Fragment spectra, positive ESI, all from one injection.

{"title": "F1", "precursor_charge": "1+", "parent_mz": 169.1587, "peaks": [[57.0702,191,"C4H9+"],[67.0543,54,"C5H7+"],[69.0700,28,"C5H9+"],[71.0492,172,"C4H7O+ (C7H14 lost)"],[81.0700,113,"C6H9+ (C5H12O lost)"],[83.0856,30,"C6H11+ (C5H10O lost)"],[85.0649,19,"C5H9O+ (C6H12 lost)"],[93.0699,35],[95.0492,15],[95.0856,157,"C7H11+ (C4H10O lost)"],[105.0698,12],[107.0856,189,"C8H11+ (C3H10O lost)"],[109.0649,63],[109.1012,173,"C8H13+ (C3H8O lost)"],[123.0806,29],[123.1169,112,"C9H15+ (C2H6O lost)"],[127.1118,117,"C8H15O+ (C3H6 lost)"],[133.1013,38],[151.0755,15],[151.1119,107],[151.1483,14,"C11H19+ (H2O lost)"],[169.1588,999,"C11H21O+ (precursor)"]]}
Annotation: Ion formula C11H21O+; adduct and structure open. Estimated probability 1.00. Retention 21.0 min.

{"title": "F2", "precursor_charge": "1+", "parent_mz": 243.1956, "peaks": [[57.0338,62,"C3H5O+"],[67.0544,44,"C5H7+"],[69.0701,74,"C5H9+"],[81.0700,136,"C6H9+"],[83.0856,146,"C6H11+"],[85.0649,41,"C5H9O+"],[95.0856,380,"C7H11+"],[97.1013,103,"C7H13+"],[109.1013,413,"C8H13+"],[119.0857,55,"C9H11+"],[121.1013,88,"C9H13+"],[123.1168,121,"C9H15+"],[133.1011,57,"C10H13+"],[135.1169,74],[147.1171,47,"C11H15+ (C3H12O3 lost)"],[151.1485,48,"C11H19+ (C3H8O3 lost)"],[165.1639,553,"C12H21+ (C2H6O3 lost)"],[175.1483,282,"C13H19+ (CH8O3 lost)"],[183.1745,125,"C12H23O+ (C2H4O2 lost)"],[193.1590,171,"C13H21O+ (CH6O2 lost)"],[211.1695,153,"C13H23O2+ (CH4O lost)"],[229.1800,999,"C13H25O3+ (CH2 lost)"]]}
Annotation: Likely formula C14H26O3 ([M+H]+, ion C14H27O3+). Estimated probability 0.99. Retention 21.0 min.
Candidates for C14H26O3 [M+H]+, with the chance of each: methyl 11-oxotridecanoate, CCC(=O)CCCCCCCCCC(=O)OC: 14%; not listed: 86%

{"title": "F3", "precursor_charge": "1+", "parent_mz": 293.1747, "peaks": [[57.0701,260,"C4H9+"],[69.0701,224,"C5H9+"],[91.0311,151],[97.0649,999,"C6H9O+"],[109.1013,100,"C8H13+"],[125.0963,101,"C8H13O+"],[149.0237,252,"C8H5O3+"],[149.0963,151,"C10H13O+"],[163.1119,71,"C11H15O+"],[169.0500,97,"C8H9O4+"],[179.1071,102,"C11H15O2+"],[191.1066,275,"C12H15O2+"],[203.1276,72,"C10H19O4+ (C7H6 lost)"],[219.1017,87,"C13H15O3+ (C4H10O lost)"],[219.1383,152,"C14H19O2+ (C3H6O2 lost)"],[225.1123,558,"C12H17O4+ (C5H8 lost)"],[237.1119,212,"C13H17O4+ (C4H8 lost)"],[261.1859,83],[265.1802,182,"C16H25O3+ (CO lost)"],[275.1652,89,"C17H23O3+ (H2O lost)"],[275.2008,169],[293.1743,450,"C17H25O4+ (precursor)"]]}
Annotation: Ion formula C17H25O4+; adduct and structure open. Estimated probability 1.00. Retention 21.1 min.

{"title": "F4", "precursor_charge": "1+", "parent_mz": 357.2997, "peaks": [[57.0702,130,"C4H9+"],[67.0544,97,"C5H7+"],[69.0701,230,"C5H9+"],[81.0700,248,"C6H9+"],[83.0855,282,"C6H11+"],[93.0700,119,"C7H9+"],[95.0856,369,"C7H11+"],[97.0648,112,"C6H9O+"],[97.1012,310,"C7H13+"],[107.0855,99,"C8H11+"],[109.1013,271,"C8H13+"],[111.0806,99,"C7H11O+"],[111.1170,150,"C8H15+"],[121.1013,379,"C9H13+"],[123.1170,130,"C9H15+"],[135.1169,317,"C10H15+"],[149.1324,180,"C11H17+"],[247.2420,415,"C18H31+"],[265.2527,897,"C18H33O+ (C3H8O3 lost)"],[307.2270,104],[339.2894,849,"C21H39O3+ (H2O lost)"],[357.2996,999,"C21H41O4+ (precursor)"]]}
Annotation: [M+H]+ of MG 18:1, C21H40O4; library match, given at the level the spectrum supports. Belongs to monoacylglycerol. Retention 21.1 min.

{"title": "F5", "precursor_charge": "1+", "parent_mz": 346.2586, "peaks": [[95.0855,144,"C7H11+"],[109.1012,188,"C8H13+"],[119.0854,64,"C9H11+"],[121.1014,118,"C9H13+"],[123.1167,101,"C9H15+"],[135.1169,178,"C10H15+"],[137.0961,78,"C9H13O+"],[137.1324,65,"C10H17+"],[163.1119,70,"C11H15O+"],[173.1330,65,"C13H17+"],[201.1640,436,"C15H21+"],[203.1793,111,"C15H23+"],[219.1745,491,"C15H23O+"],[221.1902,115,"C15H25O+"],[237.1847,85,"C15H25O2+"],[247.1691,110,"C16H23O2+ (C2H13NO3 lost)"],[251.2008,999,"C16H27O2+ (C2H9NO3 lost)"],[253.2161,111,"C16H29O2+ (C2H7NO3 lost)"],[265.1790,187],[283.1901,120,"C16H27O4+ (C2H9NO lost)"],[297.2063,270,"C17H29O4+ (CH7NO lost)"],[329.2321,94,"C18H33O5+ (NH3 lost)"]]}
Annotation: Ion formula C18H36NO5+; adduct and structure open. Estimated probability 1.00. Retention 21.2 min.

{"title": "F6", "precursor_charge": "1+", "parent_mz": 213.1849, "peaks": [[55.0546,116,"C4H7+"],[57.0702,131,"C4H9+"],[69.0700,331,"C5H9+"],[81.0700,187,"C6H9+"],[83.0856,507,"C6H11+"],[93.0700,172,"C7H9+"],[95.0856,203,"C7H11+"],[97.0649,110,"C6H9O+"],[97.1013,439,"C7H13+"],[107.0856,335,"C8H11+"],[109.1014,100,"C8H13+"],[111.0805,165,"C7H11O+"],[111.1169,140,"C8H15+"],[121.1013,232],[123.1169,119,"C9H15+ (C4H10O2 lost)"],[125.0963,173,"C8H13O+ (C5H12O lost)"],[135.1169,283,"C10H15+ (C3H10O2 lost)"],[139.1482,238,"C10H19+ (C3H6O2 lost)"],[153.1276,166,"C10H17O+ (C3H8O lost)"],[163.1482,999,"C12H19+ (CH6O2 lost)"],[181.1588,594,"C12H21O+ (CH4O lost)"],[213.1851,211,"C13H25O2+ (precursor)"]]}
Annotation: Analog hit: 12-Hydroxy lauric acid | O=C(O)CCCCCCCCCCCO | [M+H-H2O]+ | delta +14.0157 | +CH2. Ion formula C13H25O2+. Probably one more CH2 (methylated form or homolog); the site is not known. The scaffold is a hypothesis. Retention 21.2 min.

{"title": "F7", "precursor_charge": "1+", "parent_mz": 294.2065, "peaks": [[57.0702,72,"C4H9+"],[149.0235,34],[150.0270,29],[161.0962,237,"C11H13O+"],[165.0547,107,"C9H9O3+"],[175.1118,77,"C12H15O+"],[179.1067,65,"C11H15O2+"],[203.1068,360],[221.1174,999,"C13H17O3+ (C4H11N lost)"],[277.1804,56,"C17H25O3+ (NH3 lost)"],[294.2053,26,"C17H28NO3+ (precursor)"]]}
Annotation: Ion formula C17H28NO3+; adduct and structure open. Class: Benzene and substituted derivatives. Estimated probability 1.00. Retention 21.3 min.

{"title": "F8", "precursor_charge": "1+", "parent_mz": 231.1954, "peaks": [[55.0546,88,"C4H7+"],[69.0700,184,"C5H9+"],[81.0700,237,"C6H9+"],[83.0855,296,"C6H11+"],[93.0699,135,"C7H9+"],[95.0855,164,"C7H11+"],[97.0649,150,"C6H9O+"],[97.1013,254,"C7H13+"],[107.0856,274,"C8H11+"],[109.1012,88,"C8H13+"],[111.0804,100,"C7H11O+"],[111.1168,90,"C8H15+"],[121.1013,375,"C9H13+"],[123.1168,73,"C9H15+"],[125.0963,76,"C8H13O+"],[135.1169,308,"C10H15+ (C3H12O3 lost)"],[139.1118,223],[153.1274,179,"C10H17O+ (C3H10O2 lost)"],[163.1482,999,"C12H19+ (CH8O3 lost)"],[181.1588,441,"C12H21O+ (CH6O2 lost)"],[213.1854,79,"C13H25O2+ (H2O lost)"],[217.1436,241]]}
Annotation: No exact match. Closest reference: 12-Hydroxy lauric acid, O=C(O)CCCCCCCCCCCO ([M+H]+ 217.1798), shifted by +14.0157 (+CH2). That gives C13H26O3 ([M+H]+). Probably one more CH2 (methylated form or homolog); the site is not known. The formula is firmer than the structure. Retention 21.4 min.

{"title": "F9", "precursor_charge": "1+", "parent_mz": 257.2111, "peaks": [[57.0702,154,"C4H9+"],[69.0700,170,"C5H9+"],[81.0699,194,"C6H9+"],[83.0855,217,"C6H11+"],[95.0856,414,"C7H11+"],[97.1013,279,"C7H13+"],[109.1013,548,"C8H13+"],[121.1014,149,"C9H13+"],[123.1170,314,"C9H15+"],[127.0755,212,"C7H11O2+"],[133.1013,253,"C10H13+"],[137.0963,173,"C9H13O+"],[147.1170,237],[149.1327,303],[155.1069,147,"C9H15O2+"],[161.1323,151,"C12H17+ (C3H12O3 lost)"],[165.1640,279,"C12H21+ (C3H8O3 lost)"],[179.1797,605,"C13H23+ (C2H6O3 lost)"],[189.1639,999,"C14H21+ (CH8O3 lost)"],[207.1745,550,"C14H23O+ (CH6O2 lost)"],[225.1852,337,"C14H25O2+ (CH4O lost)"],[243.1955,281,"C14H27O3+ (CH2 lost)"]]}
Annotation: Ion formula C15H29O3+; adduct and structure open. Estimated probability 1.00. Retention 21.4 min.

{"title": "F10", "precursor_charge": "1+", "parent_mz": 281.2111, "peaks": [[69.0700,76,"C5H9+"],[81.0699,66,"C6H9+"],[83.0856,55,"C6H11+"],[95.0856,84,"C7H11+"],[97.1013,61,"C7H13+"],[109.1013,64,"C8H13+"],[111.0804,59,"C7H11O+"],[119.0856,55,"C9H11+"],[121.1013,56,"C9H13+"],[123.0804,55,"C8H11O+"],[123.1169,74,"C9H15+"],[133.1012,94,"C10H13+"],[147.1169,97,"C11H15+"],[161.1327,61,"C12H17+"],[203.1795,105,"C15H23+ (C2H6O3 lost)"],[217.0383,87],[221.1904,142,"C15H25O+ (C2H4O2 lost)"],[231.1746,63,"C16H23O+ (CH6O2 lost)"],[249.1483,59],[249.1851,999,"C16H25O2+ (CH4O lost)"],[263.2010,57,"C17H27O2+ (H2O lost)"],[281.2101,366,"C17H29O3+ (precursor)"]]}
Annotation: Ion formula C17H29O3+; adduct and structure open. Estimated probability 1.00. Retention 21.4 min.

{"title": "F11", "precursor_charge": "1+", "parent_mz": 309.2060, "peaks": [[59.0494,101,"C3H7O+"],[69.0700,71,"C5H9+"],[81.0700,72,"C6H9+"],[85.0285,83,"C4H5O2+"],[95.0856,102,"C7H11+"],[107.0858,63,"C8H11+"],[109.1016,77,"C8H13+"],[115.0390,97,"C5H7O3+"],[133.1014,92,"C10H13+"],[135.1170,59,"C10H15+"],[147.1169,110,"C11H15+"],[175.1122,78,"C12H15O+"],[193.1226,128,"C12H17O2+"],[203.1798,81,"C15H23+"],[221.1176,200,"C13H17O3+ (C5H12O lost)"],[221.1535,224,"C14H21O2+ (C4H8O2 lost)"],[245.2264,100],[249.1850,473,"C16H25O2+ (C2H4O2 lost)"],[277.1799,999,"C17H25O3+ (CH4O lost)"],[291.1959,83,"C18H27O3+ (H2O lost)"],[291.2321,100],[309.2047,470,"C18H29O4+ (precursor)"]]}
Annotation: Ion formula C18H29O4+; adduct and structure open. Estimated probability 0.99. Retention 21.4 min.

{"title": "F12", "precursor_charge": "1+", "parent_mz": 274.2376, "peaks": [[81.0700,109,"C6H9+"],[95.0855,206,"C7H11+"],[97.1013,132,"C7H13+"],[107.0854,107,"C8H11+"],[109.1012,228,"C8H13+"],[119.0853,95,"C9H11+"],[123.1167,137,"C9H15+"],[133.1012,105,"C10H13+"],[135.1167,99,"C10H15+"],[147.1169,147,"C11H15+"],[149.1325,190,"C11H17+"],[155.1066,98],[161.1324,105,"C12H17+"],[179.1793,382,"C13H23+ (C2H9NO3 lost)"],[189.1639,999,"C14H21+ (CH11NO3 lost)"],[197.1896,103,"C13H25O+ (C2H7NO2 lost)"],[207.1743,392,"C14H23O+ (CH9NO2 lost)"],[225.1481,217],[225.1850,418,"C14H25O2+ (CH7NO lost)"],[243.1596,95],[243.1958,644,"C14H27O3+ (CH5N lost)"],[257.2109,252,"C15H29O3+ (NH3 lost)"]]}
Annotation: Ion formula C15H32NO3+; adduct and structure open. Class: Fatty Acyls. Estimated probability 1.00. Retention 21.4 min.

{"title": "F13", "precursor_charge": "1+", "parent_mz": 293.1746, "peaks": [[57.0702,33],[71.0856,91,"C5H11+"],[81.0700,35],[85.1012,46,"C6H13+"],[91.0545,37],[101.0597,50,"C5H9O2+"],[107.0856,32],[121.1016,42,"C9H13+"],[123.0805,32],[123.1169,33],[147.1166,35],[149.0235,999,"C8H5O3+"],[159.1169,40],[163.1117,39],[167.0343,33],[191.1072,34],[233.1536,38],[261.1487,49,"C16H21O3+ (CH4O lost)"],[261.1847,91],[275.1638,38],[275.2011,59],[293.1729,226,"C17H25O4+ (precursor)"]]}
Annotation: Likely formula C17H24O4 ([M+H]+, ion C17H25O4+). Class: Benzene and substituted derivatives. Estimated probability 0.95. Retention 21.4 min.

{"title": "F14", "precursor_charge": "1+", "parent_mz": 225.1849, "peaks": [[57.0702,199,"C4H9+"],[69.0700,303,"C5H9+"],[81.0700,339,"C6H9+"],[95.0493,448,"C6H7O+"],[95.0856,641,"C7H11+"],[97.1013,211,"C7H13+"],[109.1013,449,"C8H13+"],[113.0598,197,"C6H9O2+"],[119.0856,177,"C9H11+"],[123.0805,200,"C8H11O+"],[123.1168,297,"C9H15+"],[133.1014,217],[147.1170,299,"C11H15+ (C3H10O2 lost)"],[149.1328,242,"C11H17+ (C3H8O2 lost)"],[151.1118,240,"C10H15O+ (C4H10O lost)"],[165.1277,186,"C11H17O+ (C3H8O lost)"],[165.1640,374,"C12H21+ (C2H4O2 lost)"],[179.1798,286,"C13H23+ (CH2O2 lost)"],[189.1640,379,"C14H21+ (2 H2O lost)"],[193.1226,301],[207.1745,360,"C14H23O+ (H2O lost)"],[225.1850,999,"C14H25O2+ (precursor)"]]}
Annotation: Ion formula C14H25O2+; adduct and structure open. Estimated probability 1.00. Co-elutes with F12, which gives this ion as a fragment: possibly formed in the source. Retention 21.5 min.

{"title": "F15", "precursor_charge": "1+", "parent_mz": 399.2505, "peaks": [[55.0545,100,"C4H7+"],[57.0702,258,"C4H9+ from *CCCC"],[59.0494,23],[83.0855,152,"C6H11+"],[98.9842,96,"H4O4P+"],[101.0961,378,"C6H13O+ from *CCOCCCC"],[124.9999,40,"C2H6O4P+"],[143.0105,128,"C2H8O5P+"],[199.0730,999,"C6H16O5P+"],[225.0887,21],[243.0988,33],[299.1618,611,"C12H28O6P+ from *OP(=O)(OCCOCCCC)OCCOCCCC"],[399.2507,155,"C18H40O7P+ (precursor)"]]}
Annotation: C18H39O7P, seen as [M+H]+; assigned to Tri(butoxyethyl)phosphate, CCCCOCCOP(=O)(OCCOCCCC)OCCOCCCC. Class: Organic phosphoric acids and derivatives. Estimated probability 0.97. Retention 21.5 min.
Candidates for C18H39O7P [M+H]+, with the chance of each: Tri(butoxyethyl)phosphate, CCCCOCCOP(=O)(OCCOCCCC)OCCOCCCC: 97%; not listed: 3%

{"title": "F16", "precursor_charge": "1+", "parent_mz": 179.1430, "peaks": [[67.0544,27,"C5H7+"],[79.0542,35,"C6H7+"],[81.0699,110,"C6H9+ (C6H10O lost)"],[91.0543,48,"C7H7+ (C5H12O lost)"],[93.0700,81,"C7H9+ (C5H10O lost)"],[95.0856,187,"C7H11+ (C5H8O lost)"],[97.0649,26,"C6H9O+ (C6H10 lost)"],[105.0700,78,"C8H9+ (C4H10O lost)"],[107.0856,56,"C8H11+ (C4H8O lost)"],[109.0648,29,"C7H9O+ (C5H10 lost)"],[109.1013,69,"C8H13+ (C4H6O lost)"],[119.0857,225,"C9H11+ (C3H8O lost)"],[121.1014,86,"C9H13+ (C3H6O lost)"],[123.0804,70,"C8H11O+ (C4H8 lost)"],[123.1170,34],[133.1013,142,"C10H13+ (C2H6O lost)"],[135.1169,207,"C10H15+ (C2H4O lost)"],[137.0962,27,"C9H13O+ (C3H6 lost)"],[137.1326,38,"C10H17+ (C2H2O lost)"],[161.0963,55],[161.1326,577,"C12H17+ (H2O lost)"],[179.1432,999,"C12H19O+ (precursor)"]]}
Annotation: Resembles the [M+H-2H2O]+ spectrum of 10-Hydroxydecanoic acid (O=C(O)CCCCCCCCCO, m/z 153.1274); the precursor differs by +C2H2. That gives C12H19O+. Likely change: C2H2 more (two carbons and a double bond). Treat the relationship as a lead only. Retention 21.5 min.

{"title": "F17", "precursor_charge": "1+", "parent_mz": 251.2006, "peaks": [[59.0494,220,"C3H7O+"],[67.0544,73,"C5H7+"],[81.0700,108,"C6H9+"],[95.0856,129,"C7H11+"],[97.0651,74,"C6H9O+"],[98.9845,73],[107.0857,117,"C8H11+"],[109.1014,219,"C8H13+"],[121.1015,130,"C9H13+"],[123.1171,87,"C9H15+"],[135.1170,148,"C10H15+"],[149.0234,92],[149.1327,76,"C11H17+"],[163.1487,75,"C12H19+ (C4H8O2 lost)"],[173.1330,74,"C13H17+ (C3H10O2 lost)"],[191.1433,77,"C13H19O+ (C3H8O lost)"],[191.1796,999,"C14H23+ (C2H4O2 lost)"],[195.1386,110,"C12H19O2+ (C4H8 lost)"],[215.1801,83,"C16H23+ (2 H2O lost)"],[219.1384,134],[233.1906,274,"C16H25O+ (H2O lost)"],[251.2006,641,"C16H27O2+ (precursor)"]]}
Annotation: Likely formula C16H26O2 ([M+H]+, ion C16H27O2+). Estimated probability 0.99. Retention 21.6 min.

{"title": "F18", "precursor_charge": "1+", "parent_mz": 167.1431, "peaks": [[55.0545,52,"C4H7+"],[57.0338,19,"C3H5O+"],[67.0544,49,"C5H7+"],[69.0700,138,"C5H9+ (C6H10O lost)"],[71.0492,43,"C4H7O+ (C7H12 lost)"],[79.0543,27,"C6H7+ (C5H12O lost)"],[81.0699,98,"C6H9+ (C5H10O lost)"],[83.0492,28,"C5H7O+ (C6H12 lost)"],[83.0855,192,"C6H11+ (C5H8O lost)"],[85.0649,25,"C5H9O+ (C6H10 lost)"],[93.0699,139,"C7H9+ (C4H10O lost)"],[95.0856,90,"C7H11+ (C4H8O lost)"],[97.0649,109,"C6H9O+ (C5H10 lost)"],[97.1012,36,"C7H13+ (C4H6O lost)"],[107.0856,150,"C8H11+ (C3H8O lost)"],[109.1013,88,"C8H13+ (C3H6O lost)"],[111.0805,90,"C7H11O+ (C4H8 lost)"],[121.1013,108,"C9H13+ (C2H6O lost)"],[123.1169,50,"C9H15+ (C2H4O lost)"],[125.0962,33,"C8H13O+ (C3H6 lost)"],[149.1326,708,"C11H17+ (H2O lost)"],[167.1431,999,"C11H19O+ (precursor)"]]}
Annotation: Level 3: related to the [M+H-2H2O]+ ion of 12-Hydroxy lauric acid, O=C(O)CCCCCCCCCCCO, with -CH2 (-14.0157 Da). Ion formula C11H19O+. Retention 21.6 min.

{"title": "F19", "precursor_charge": "1+", "parent_mz": 257.2112, "peaks": [[57.0338,155,"C3H5O+"],[69.0700,215,"C5H9+"],[81.0699,273,"C6H9+"],[83.0856,262,"C6H11+"],[95.0856,532,"C7H11+"],[97.1013,272,"C7H13+"],[109.1012,571,"C8H13+"],[119.0856,178,"C9H11+"],[121.1012,181,"C9H13+"],[123.1169,496,"C9H15+"],[133.1013,218,"C10H13+"],[135.1168,305,"C10H15+"],[137.1326,200,"C10H17+"],[147.1170,204],[149.1325,157],[151.1116,144],[179.1795,809,"C13H23+ (C2H6O3 lost)"],[189.1638,999,"C14H21+ (CH8O3 lost)"],[197.1899,292,"C13H25O+ (C2H4O2 lost)"],[207.1744,521,"C14H23O+ (CH6O2 lost)"],[225.1850,336,"C14H25O2+ (CH4O lost)"],[243.1956,999,"C14H27O3+ (CH2 lost)"]]}
Annotation: Likely formula C15H28O3 ([M+H]+, ion C15H29O3+). Estimated probability 0.98. Retention 21.7 min.

{"title": "F20", "precursor_charge": "1+", "parent_mz": 274.2376, "peaks": [[81.0700,46,"C6H9+"],[83.0856,68,"C6H11+"],[95.0856,122,"C7H11+"],[97.1013,60,"C7H13+"],[107.0856,29],[109.1013,114,"C8H13+"],[123.1169,79,"C9H15+"],[133.1012,24],[149.1327,21],[179.1795,110,"C13H23+ (C2H9NO3 lost)"],[189.1640,110,"C14H21+ (CH11NO3 lost)"],[197.1901,47,"C13H25O+ (C2H7NO2 lost)"],[207.1747,53,"C14H23O+ (CH9NO2 lost)"],[219.2312,20],[225.1848,62,"C14H25O2+ (CH7NO lost)"],[243.1957,999,"C14H27O3+ (CH5N lost)"],[257.2115,84,"C15H29O3+ (NH3 lost)"]]}
Annotation: Likely formula C15H28O3 ([M+NH4]+, ion C15H32NO3+). Class: Fatty Acyls. Estimated probability 0.99. Retention 21.8 min.

{"title": "F21", "precursor_charge": "1+", "parent_mz": 271.2267, "peaks": [[57.0702,179,"C4H9+"],[69.0700,284,"C5H9+"],[81.0700,224,"C6H9+"],[83.0855,316,"C6H11+"],[95.0855,475,"C7H11+"],[97.1011,315,"C7H13+"],[109.1012,999,"C8H13+"],[121.1012,165,"C9H13+"],[123.1169,660,"C9H15+"],[127.1119,182,"C8H15O+"],[133.1012,567,"C10H13+"],[137.1326,363,"C10H17+"],[147.1169,230,"C11H15+"],[161.1323,346],[163.1479,185],[193.1952,473,"C14H25+ (C2H6O3 lost)"],[203.1795,310,"C15H23+ (CH8O3 lost)"],[207.1381,210],[211.2053,186,"C14H27O+ (C2H4O2 lost)"],[221.1534,169],[221.1900,328,"C15H25O+ (CH6O2 lost)"],[239.1643,249]]}
Annotation: Ion formula C16H31O3+; adduct and structure open. Estimated probability 1.00. Retention 21.8 min.

{"title": "F22", "precursor_charge": "1+", "parent_mz": 288.2533, "peaks": [[57.0702,412,"C4H9+"],[69.0700,792,"C5H9+"],[88.0757,549],[95.0855,665,"C7H11+"],[97.1015,425,"C7H13+"],[106.0864,790],[109.1013,969,"C8H13+"],[111.1167,458,"C8H15+"],[123.1166,566,"C9H15+"],[137.1328,606,"C10H17+"],[162.1834,380],[179.1429,364],[192.1836,562],[193.1955,713,"C14H25+ (C2H9NO3 lost)"],[203.1796,999,"C15H23+ (CH11NO3 lost)"],[207.2116,329,"C15H27+ (CH7NO3 lost)"],[221.1901,877,"C15H25O+ (CH9NO2 lost)"],[239.1640,459],[239.2007,737,"C15H27O2+ (CH7NO lost)"],[264.1795,365],[270.2794,348],[271.2292,314]]}
Annotation: Ion formula C16H34NO3+; adduct and structure open. Estimated probability 1.00. Retention 21.8 min.

{"title": "F23", "precursor_charge": "1+", "parent_mz": 286.2376, "peaks": [[57.0702,93,"C4H9+"],[85.0649,367,"C5H9O+"],[109.1012,103,"C8H13+"],[123.1167,26],[135.1169,104,"C10H15+"],[191.1795,195,"C14H23+ (C2H9NO3 lost)"],[209.1901,999,"C14H25O+ (C2H7NO2 lost)"],[217.8318,28],[237.1849,25],[255.1956,408,"C15H27O3+ (CH5N lost)"],[269.2113,265,"C16H29O3+ (NH3 lost)"],[269.2471,49]]}
Annotation: Ion formula C16H32NO3+; adduct and structure open. Estimated probability 1.00. Retention 21.9 min.

{"title": "F24", "precursor_charge": "1+", "parent_mz": 269.2476, "peaks": [[57.0702,234,"C4H9+"],[69.0700,44,"C5H9+"],[81.0700,24],[85.0648,650,"C5H9O+"],[95.0856,56,"C7H11+"],[97.1012,24],[107.0854,33],[109.1013,240,"C8H13+"],[111.1167,25],[121.1011,35],[123.1169,69,"C9H15+"],[127.1118,28],[135.1169,184,"C10H15+"],[137.1325,42,"C10H17+"],[149.1327,40],[163.1484,29],[191.1795,290,"C14H23+ (C3H10O2 lost)"],[209.1901,999,"C14H25O+ (C3H8O lost)"],[233.2266,30],[237.1850,28],[255.1956,139],[269.2471,34,"C17H33O2+ (precursor)"]]}
Annotation: Ion formula C17H33O2+; adduct and structure open. Estimated probability 0.99. Retention 21.9 min.

{"title": "F25", "precursor_charge": "1+", "parent_mz": 290.2326, "peaks": [[69.0703,32],[83.0857,53,"C6H11+"],[95.0857,60,"C7H11+"],[97.1015,64,"C7H13+"],[107.0856,44,"C8H11+"],[109.1013,57,"C8H13+"],[111.0805,179,"C7H11O+"],[121.1014,75,"C9H13+"],[123.1170,57,"C9H15+"],[125.0962,64,"C8H13O+"],[129.0915,45,"C7H13O2+"],[135.1169,71,"C10H15+"],[137.1325,26],[163.1482,381,"C12H19+"],[181.1588,943,"C12H21O+"],[191.1429,126,"C13H19O+ (C2H13NO3 lost)"],[209.1543,29],[213.1850,999,"C13H25O2+ (C2H7NO2 lost)"],[223.1696,132,"C14H23O2+ (CH9NO2 lost)"],[227.1283,30],[259.1906,445,"C14H27O4+ (CH5N lost)"],[273.2067,77,"C15H29O4+ (NH3 lost)"]]}
Annotation: Likely formula C15H28O4 ([M+NH4]+, ion C15H32NO4+). Class: Fatty Acyls. Estimated probability 0.98. Retention 21.9 min.
Candidates for C15H28O4 [M+NH4]+, with the chance of each: dimethyl 2-methyldodecanedioate, COC(=O)CCCCCCCCCC(C)C(=O)OC: 6%; dimethyl 2,4,6,8-tetramethylnonanedioate, COC(=O)C(C)CC(C)CC(C)CC(C)C(=O)OC: 5%; not listed: 89%

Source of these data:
Listed for the study as a whole: Synechococcus, environmental samples
Acquired on: Q Exactive HF
Preparation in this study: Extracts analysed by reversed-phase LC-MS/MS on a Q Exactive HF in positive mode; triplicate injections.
Study design: Interlaboratory comparison of LC-MS/MS analysis of marine dissolved organic matter (DOM) and an algae extract. Samples include an algae extract, a marine DOM sample, and mixtures of the two at different ratios, with QC mix and water blanks.
Method: positive mode LC-MS/MS, Q Exactive HF
Data set: DOM Interlab-LCMS 2021 - Lab24
